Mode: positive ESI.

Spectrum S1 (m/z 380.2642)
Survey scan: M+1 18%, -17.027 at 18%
291.1956 ... 100 [C18H27O3+];
309.2062 ... 66 [C18H29O4+];
120.0804 ... 63;
155.1064 ... 57 [C9H15O2+];
86.0968 ... 43;
95.0857 ... 37 [C7H11+];
208.0932 ... 36;
249.1237 ... 34;
57.0338 ... 27 [C3H5O+];
84.0811 ... 23;
273.1852 ... 23;
251.1647 ... 23 [C15H23O3+];
109.0647 ... 22 [C7H9O+];
81.0702 ... 20 [C6H9+]
Which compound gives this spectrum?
Ion formula C18H38NO7+; adduct and structure open. (p = 0.97). Observed at 558 s. Energy setting: 30.

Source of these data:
Mass spectrometer: Thermo Q Exactive Orbitrap
Preparation in this study: Intestinal contents lysed in acetonitrile/methanol/ammonium bicarbonate, proteins precipitated with methanol, dried and reconstituted; RPLC positive mode on Hypersil Gold C18, Q Exactive HF Orbitrap, 30 min gradient.
This injection: run type: pooled QC; material: Feces; chromatography: Reversed phase; Thermo Hypersil GOLD aQ (100 x 2.1mm,1.9um)
Data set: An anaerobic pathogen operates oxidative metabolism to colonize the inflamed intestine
